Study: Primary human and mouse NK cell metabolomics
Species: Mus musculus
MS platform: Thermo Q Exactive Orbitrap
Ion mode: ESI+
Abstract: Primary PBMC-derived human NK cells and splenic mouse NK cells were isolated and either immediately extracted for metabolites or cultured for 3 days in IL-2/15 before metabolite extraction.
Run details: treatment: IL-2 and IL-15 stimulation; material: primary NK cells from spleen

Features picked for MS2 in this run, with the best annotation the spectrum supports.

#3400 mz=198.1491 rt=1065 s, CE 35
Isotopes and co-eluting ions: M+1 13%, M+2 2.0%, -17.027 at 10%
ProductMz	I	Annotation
198.1492	284	C11H20NO2+ (precursor)
181.1232	136	C11H17O2+ loss of NH3
180.1391	60	C11H18NO+ loss of H2O
174.9861	215
156.9752	49
141.0916	96	C8H13O2+ loss of C3H7N
123.0809	999	C8H11O+ loss of C3H9NO
122.0969	181	C8H12N+ loss of C3H8O2
121.1022	105	C9H13+ loss of C2H7NO2
101.0605	122	C5H9O2+ loss of C6H11N
100.0765	73	C5H10NO+ loss of C6H10O
98.0973	112	C6H12N+ loss of C5H8O2
98.0736	32
62.9503	31
ID: Composition C11H20NO2+; not identified further.

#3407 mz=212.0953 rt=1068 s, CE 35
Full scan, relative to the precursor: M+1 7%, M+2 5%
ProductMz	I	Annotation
212.0955	999	C7H18NO4S+ (precursor)
168.0692	48	C5H14NO3S+ loss of C2H4O
123.0114	119	C3H7O3S+ loss of C4H11NO
90.0920	170	C4H12NO+ loss of C3H6O3S
72.0816	57	C4H10N+ loss of C3H8O4S
58.0660	7
ID: Composition C7H18NO4S+; not identified further. Likely class: Organic sulfonic acids and derivatives.
Chance of each structure for C7H17NO4S [M+H]+: C[N+](C)(CCO)CCCS(=O)(=O)[O-], p=0.30 | other, p=0.70

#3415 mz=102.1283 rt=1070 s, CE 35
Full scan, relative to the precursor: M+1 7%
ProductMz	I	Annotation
102.1284	999	C6H16N+ (precursor)
74.0973	91	C4H12N+ loss of C2H4
74.0610	101
60.0818	102	C3H10N+ loss of C3H6
58.0662	91	C3H8N+ loss of C3H8
ID: Composition C6H16N+; not identified further. Likely class: Organonitrogen compounds.

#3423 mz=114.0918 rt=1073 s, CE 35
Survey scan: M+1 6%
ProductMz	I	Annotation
114.0919	999	C6H12NO+ (precursor)
97.0654	26	C6H9O+ loss of NH3
96.0813	83	C6H10N+ loss of H2O
86.0968	10	C5H12N+ loss of CO
79.0550	97	C6H7+ loss of H2O + NH3
73.9812	9
71.0296	14
69.0707	32	C5H9+ loss of CH3NO
ID: Composition C6H12NO+; not identified further.

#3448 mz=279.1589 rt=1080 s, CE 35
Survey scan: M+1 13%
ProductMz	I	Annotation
191.0707	34
149.0237	999	C8H5O3+ loss of C8H18O
120.1441	28
73.0343	28
59.9263	20
57.0706	28
ID: C16H23O4+; most likely C16H22O4 as [M+H]+. No structure assigned. Likely class: Benzene and substituted derivatives.
Chance of each structure for C16H22O4 [M+H]+: Dibutyl phthalate, CCCCOC(=O)c1ccccc1C(=O)OCCCC, p=0.30 | Diisobutyl phthalate, CC(C)COC(=O)c1ccccc1C(=O)OCC(C)C, p=0.11 | MEHP, CCCCC(CC)COC(=O)c1ccccc1C(=O)O, p=0.06 | other, p=0.53

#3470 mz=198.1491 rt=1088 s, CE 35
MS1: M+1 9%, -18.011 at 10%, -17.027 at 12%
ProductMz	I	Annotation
198.1493	233	C11H20NO2+ (precursor)
181.1238	77	C11H17O2+ loss of NH3
180.1406	77	C11H18NO+ loss of H2O
174.9860	185
141.0924	45	C8H13O2+ loss of C3H7N
123.0809	999	C8H11O+ loss of C3H9NO
122.0973	148	C8H12N+ loss of C3H8O2
121.1020	149	C9H13+ loss of C2H7NO2
101.0606	130	C5H9O2+ loss of C6H11N
100.0765	88	C5H10NO+ loss of C6H10O
98.0972	125	C6H12N+ loss of C5H8O2
91.1164	45
ID: Composition C11H20NO2+; not identified further.

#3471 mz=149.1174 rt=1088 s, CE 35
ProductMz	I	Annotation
121.0290	179
118.8987	78
88.0764	211
73.0656	999	C4H9O+ loss of C3H8O2
63.0842	77
59.0499	367	C3H7O+ loss of C4H10O2
ID: C7H17O3+; most likely C7H16O3 as [M+H]+. No structure assigned.
Chance of each structure for C7H16O3 [M+H]+: 1-(1-methoxypropan-2-yloxy)propan-2-ol, COCC(C)OCC(C)O, p=0.10 | 2-(2-methoxypropoxy)propan-1-ol, COC(C)COC(C)CO, p=0.03 | other, p=0.87

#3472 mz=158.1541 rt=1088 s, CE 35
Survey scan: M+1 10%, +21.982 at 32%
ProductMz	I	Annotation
158.1544	999	C9H20NO+ (precursor)
113.0606	110
102.0926	185	C5H12NO+ loss of C4H8
58.0661	94	C3H8N+ loss of C6H12O
ID: Composition C9H20NO+; not identified further.

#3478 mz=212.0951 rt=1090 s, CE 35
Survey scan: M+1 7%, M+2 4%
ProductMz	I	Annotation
212.0955	999	C7H18NO4S+ (precursor)
168.0693	52	C5H14NO3S+ loss of C2H4O
123.0115	119	C3H7O3S+ loss of C4H11NO
90.0920	173	C4H12NO+ loss of C3H6O3S
72.0816	67	C4H10N+ loss of C3H8O4S
58.0658	8	C3H8N+ loss of C4H10O4S
ID: Composition C7H18NO4S+; not identified further. Likely class: Organic sulfonic acids and derivatives.
Chance of each structure for C7H17NO4S [M+H]+: C[N+](C)(CCO)CCCS(=O)(=O)[O-], p=0.30 | other, p=0.70

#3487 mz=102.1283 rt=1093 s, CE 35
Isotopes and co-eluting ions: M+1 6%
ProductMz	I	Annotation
102.1284	999	C6H16N+ (precursor)
74.0973	139	C4H12N+ loss of C2H4
74.0611	126
73.0058	46
60.0818	176	C3H10N+ loss of C3H6
58.0661	66	C3H8N+ loss of C3H8
ID: Composition C6H16N+; not identified further.

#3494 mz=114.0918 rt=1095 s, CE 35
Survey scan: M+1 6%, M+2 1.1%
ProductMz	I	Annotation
114.0919	999	C6H12NO+ (precursor)
97.0655	26	C6H9O+ loss of NH3
96.0815	75	C6H10N+ loss of H2O
88.0723	10
86.0971	11	C5H12N+ loss of CO
86.0607	12	C4H8NO+ loss of C2H4
79.0550	75	C6H7+ loss of H2O + NH3
72.0813	17	C4H10N+ loss of C2H2O
69.0707	42	C5H9+ loss of CH3NO
68.0501	11	C4H6N+ loss of C2H6O
ID: C6H12NO+; most likely C6H11NO as [M+H]+. No structure assigned.
Chance of each structure for C6H11NO [M+H]+: Caprolactam, OC1=NCCCCC1, p=0.36 | other, p=0.64

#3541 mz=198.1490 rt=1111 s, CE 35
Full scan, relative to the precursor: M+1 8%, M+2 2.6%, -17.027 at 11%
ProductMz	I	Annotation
198.1495	255	C11H20NO2+ (precursor)
181.1231	119	C11H17O2+ loss of NH3
180.1390	68	C11H18NO+ loss of H2O
174.9853	296
156.9750	42
141.0918	83	C8H13O2+ loss of C3H7N
123.0808	999	C8H11O+ loss of C3H9NO
122.0969	157	C8H12N+ loss of C3H8O2
121.1020	117	C9H13+ loss of C2H7NO2
101.0605	91	C5H9O2+ loss of C6H11N
100.0765	116	C5H10NO+ loss of C6H10O
99.0813	39
98.0973	87	C6H12N+ loss of C5H8O2
91.9929	29
ID: Composition C11H20NO2+; not identified further.

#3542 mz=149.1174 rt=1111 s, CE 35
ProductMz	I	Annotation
88.0765	147
73.0655	999	C4H9O+ loss of C3H8O2
59.0500	444	C3H7O+ loss of C4H10O2
ID: Composition C7H17O3+; not identified further. Likely class: Organooxygen compounds.

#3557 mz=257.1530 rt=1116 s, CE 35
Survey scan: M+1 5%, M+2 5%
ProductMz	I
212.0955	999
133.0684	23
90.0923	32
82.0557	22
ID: No confident match or formula.

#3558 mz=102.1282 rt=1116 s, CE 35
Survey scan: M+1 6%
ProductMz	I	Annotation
102.1283	999	C6H16N+ (precursor)
74.0975	147	C4H12N+ loss of C2H4
74.0610	109
62.0517	41
60.0818	145	C3H10N+ loss of C3H6
58.0661	99	C3H8N+ loss of C3H8
ID: Composition C6H16N+; not identified further. Likely class: Organonitrogen compounds.

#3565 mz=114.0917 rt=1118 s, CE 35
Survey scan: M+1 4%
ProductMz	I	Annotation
114.0918	999	C6H12NO+ (precursor)
102.9625	12
97.0657	33	C6H9O+ loss of NH3
96.0815	67	C6H10N+ loss of H2O
79.0550	95	C6H7+ loss of H2O + NH3
72.0810	11	C4H10N+ loss of C2H2O
69.0706	51	C5H9+ loss of CH3NO
ID: Composition C6H12NO+; not identified further.

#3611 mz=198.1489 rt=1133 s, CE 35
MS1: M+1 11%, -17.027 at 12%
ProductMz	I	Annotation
198.1493	307	C11H20NO2+ (precursor)
181.1234	142	C11H17O2+ loss of NH3
174.9859	219
141.0913	113	C8H13O2+ loss of C3H7N
123.0808	999	C8H11O+ loss of C3H9NO
122.0974	154	C8H12N+ loss of C3H8O2
121.1019	190	C9H13+ loss of C2H7NO2
106.9324	46
101.0600	119	C5H9O2+ loss of C6H11N
100.0763	102	C5H10NO+ loss of C6H10O
99.0088	48
98.0967	112	C6H12N+ loss of C5H8O2
ID: Composition C11H20NO2+; not identified further.

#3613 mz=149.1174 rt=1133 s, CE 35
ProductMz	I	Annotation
141.9886	51
121.0291	95
110.9026	52
88.0767	150
84.0934	46
73.0655	999	C4H9O+ loss of C3H8O2
71.0739	45
61.9004	44
59.0500	452	C3H7O+ loss of C4H10O2
ID: C7H17O3+; most likely C7H16O3 as [M+H]+. No structure assigned. Likely class: Organooxygen compounds.
Chance of each structure for C7H16O3 [M+H]+: 1-(1-methoxypropan-2-yloxy)propan-2-ol, COCC(C)OCC(C)O, p=0.10 | 2-(2-methoxypropoxy)propan-1-ol, COC(C)COC(C)CO, p=0.03 | other, p=0.87

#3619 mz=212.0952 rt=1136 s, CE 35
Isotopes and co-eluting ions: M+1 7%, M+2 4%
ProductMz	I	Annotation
212.0955	999	C7H18NO4S+ (precursor)
168.0692	51	C5H14NO3S+ loss of C2H4O
123.0115	110	C3H7O3S+ loss of C4H11NO
90.0920	167	C4H12NO+ loss of C3H6O3S
72.0816	63	C4H10N+ loss of C3H8O4S
59.0500	7
58.0658	7	C3H8N+ loss of C4H10O4S
ID: Composition C7H18NO4S+; not identified further. Likely class: Organic sulfonic acids and derivatives.

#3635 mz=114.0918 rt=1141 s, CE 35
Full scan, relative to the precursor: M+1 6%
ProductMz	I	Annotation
114.0918	999	C6H12NO+ (precursor)
106.0170	9
97.0653	34	C6H9O+ loss of NH3
96.0814	72	C6H10N+ loss of H2O
81.0943	9
79.0550	82	C6H7+ loss of H2O + NH3
72.0816	12	C4H10N+ loss of C2H2O
70.0659	10	C4H8N+ loss of C2H4O
69.0706	42	C5H9+ loss of CH3NO
57.9248	7
ID: Composition C6H12NO+; not identified further.

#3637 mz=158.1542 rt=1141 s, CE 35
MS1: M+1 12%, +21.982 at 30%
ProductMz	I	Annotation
158.1544	999	C9H20NO+ (precursor)
102.0921	240	C5H12NO+ loss of C4H8
98.0978	190	C6H12N+ loss of C3H8O
72.0817	124	C4H10N+ loss of C5H10O
70.9356	122
58.0660	137	C3H8N+ loss of C6H12O
ID: Composition C9H20NO+; not identified further.

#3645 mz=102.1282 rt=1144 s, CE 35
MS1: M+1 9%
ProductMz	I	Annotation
102.1283	999	C6H16N+ (precursor)
74.0975	92	C4H12N+ loss of C2H4
74.0609	132
60.0818	212	C3H10N+ loss of C3H6
58.0661	81	C3H8N+ loss of C3H8
ID: Composition C6H16N+; not identified further. Likely class: Organonitrogen compounds.

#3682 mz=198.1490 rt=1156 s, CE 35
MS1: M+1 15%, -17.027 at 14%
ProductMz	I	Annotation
198.1490	259	C11H20NO2+ (precursor)
181.1239	117	C11H17O2+ loss of NH3
180.1396	86	C11H18NO+ loss of H2O
174.9851	321
141.0916	89	C8H13O2+ loss of C3H7N
140.1079	46	C8H14NO+ loss of C3H6O
123.0809	999	C8H11O+ loss of C3H9NO
122.0967	188	C8H12N+ loss of C3H8O2
121.1016	210	C9H13+ loss of C2H7NO2
101.0607	147	C5H9O2+ loss of C6H11N
100.0763	114	C5H10NO+ loss of C6H10O
98.0973	137	C6H12N+ loss of C5H8O2
63.0084	26
ID: Composition C11H20NO2+; not identified further.

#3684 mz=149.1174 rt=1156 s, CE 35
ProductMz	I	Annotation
121.0294	111
88.0766	121
84.0654	39
73.0656	999	C4H9O+ loss of C3H8O2
71.0739	63
59.0500	447	C3H7O+ loss of C4H10O2
ID: C7H17O3+; most likely C7H16O3 as [M+H]+. No structure assigned. Likely class: Organooxygen compounds.
Chance of each structure for C7H16O3 [M+H]+: 1-(1-methoxypropan-2-yloxy)propan-2-ol, COCC(C)OCC(C)O, p=0.10 | 2-(2-methoxypropoxy)propan-1-ol, COC(C)COC(C)CO, p=0.03 | other, p=0.87

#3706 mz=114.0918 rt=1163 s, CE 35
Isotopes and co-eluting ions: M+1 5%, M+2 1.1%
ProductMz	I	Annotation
114.0918	999	C6H12NO+ (precursor)
109.9341	13
97.0654	32	C6H9O+ loss of NH3
96.0812	67	C6H10N+ loss of H2O
91.1292	13
79.0548	86	C6H7+ loss of H2O + NH3
69.0707	39	C5H9+ loss of CH3NO
68.0503	14	C4H6N+ loss of C2H6O
ID: Composition C6H12NO+; not identified further.

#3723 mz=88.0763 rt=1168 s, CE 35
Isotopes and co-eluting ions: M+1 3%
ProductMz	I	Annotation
88.0764	999	C4H10NO+ (precursor)
70.0659	256	C4H8N+ loss of H2O
68.0501	15
ID: C4H10NO+; most likely C4H9NO as [M+H]+. No structure assigned.
Chance of each structure: 2-(1-Aziridinyl)ethanol, OCCN1CC1 as [M+H]+, p=0.09 | Morpholine, C1COCCN1 as [M+H]+, p=0.06 | Diethanolamine, OCCNCCO as [M+H-H2O]+, p=0.05 | pyrrolidin-3-ol, OC1CCNC1 as [M+H]+, p=0.04 | other, p=0.76

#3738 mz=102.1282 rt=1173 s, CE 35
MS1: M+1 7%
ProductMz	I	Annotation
102.1284	999	C6H16N+ (precursor)
97.1032	54
74.0974	128	C4H12N+ loss of C2H4
74.0612	116
63.0424	57
60.0818	146	C3H10N+ loss of C3H6
58.0662	130	C3H8N+ loss of C3H8
58.0083	48
ID: Composition C6H16N+; not identified further. Likely class: Organonitrogen compounds.

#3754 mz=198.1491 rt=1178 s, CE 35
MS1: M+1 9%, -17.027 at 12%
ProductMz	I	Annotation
198.1490	288	C11H20NO2+ (precursor)
181.1231	114	C11H17O2+ loss of NH3
180.1387	84	C11H18NO+ loss of H2O
175.9848	52
174.9853	293
156.9754	48
141.0915	64	C8H13O2+ loss of C3H7N
123.0808	999	C8H11O+ loss of C3H9NO
122.0972	182	C8H12N+ loss of C3H8O2
121.1019	159	C9H13+ loss of C2H7NO2
101.0605	116	C5H9O2+ loss of C6H11N
100.0766	99	C5H10NO+ loss of C6H10O
98.0972	85	C6H12N+ loss of C5H8O2
ID: Composition C11H20NO2+; not identified further.

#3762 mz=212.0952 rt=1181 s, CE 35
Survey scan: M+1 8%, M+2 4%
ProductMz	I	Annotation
212.0954	999	C7H18NO4S+ (precursor)
168.0692	50	C5H14NO3S+ loss of C2H4O
123.0114	110	C3H7O3S+ loss of C4H11NO
90.0920	162	C4H12NO+ loss of C3H6O3S
72.0815	68	C4H10N+ loss of C3H8O4S
59.0500	7	C3H7O+ loss of C4H11NO3S
58.0660	6
ID: Composition C7H18NO4S+; not identified further.

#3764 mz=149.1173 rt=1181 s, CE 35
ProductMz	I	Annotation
121.0293	229
88.0767	184
78.9285	60
73.0656	999	C4H9O+ loss of C3H8O2
71.0738	78
59.0500	420	C3H7O+ loss of C4H10O2
ID: C7H17O3+; most likely C7H16O3 as [M+H]+. No structure assigned.
Chance of each structure for C7H16O3 [M+H]+: 1-(1-methoxypropan-2-yloxy)propan-2-ol, COCC(C)OCC(C)O, p=0.10 | 2-(2-methoxypropoxy)propan-1-ol, COC(C)COC(C)CO, p=0.03 | other, p=0.87

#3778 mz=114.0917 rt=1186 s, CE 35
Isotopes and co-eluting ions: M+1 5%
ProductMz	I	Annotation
114.0919	999	C6H12NO+ (precursor)
97.0656	37	C6H9O+ loss of NH3
96.0816	84	C6H10N+ loss of H2O
91.1284	13
79.0551	93	C6H7+ loss of H2O + NH3
69.0707	49	C5H9+ loss of CH3NO
60.0126	11
ID: Composition C6H12NO+; not identified further.

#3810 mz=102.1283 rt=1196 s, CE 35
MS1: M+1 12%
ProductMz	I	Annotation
102.1283	999	C6H16N+ (precursor)
74.0972	178	C4H12N+ loss of C2H4
74.0609	125
60.0818	137	C3H10N+ loss of C3H6
58.9466	76
58.0661	83	C3H8N+ loss of C3H8
ID: Composition C6H16N+; not identified further. Likely class: Organonitrogen compounds.

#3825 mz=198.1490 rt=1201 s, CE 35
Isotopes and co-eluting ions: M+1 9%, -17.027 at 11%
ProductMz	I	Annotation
198.1488	251	C11H20NO2+ (precursor)
181.1227	131	C11H17O2+ loss of NH3
180.1389	73	C11H18NO+ loss of H2O
174.9855	357
156.9749	61
141.0913	115	C8H13O2+ loss of C3H7N
123.0809	999	C8H11O+ loss of C3H9NO
122.0975	229	C8H12N+ loss of C3H8O2
121.1017	110	C9H13+ loss of C2H7NO2
101.0606	153	C5H9O2+ loss of C6H11N
100.0765	112	C5H10NO+ loss of C6H10O
98.0972	146	C6H12N+ loss of C5H8O2
ID: Composition C11H20NO2+; not identified further.
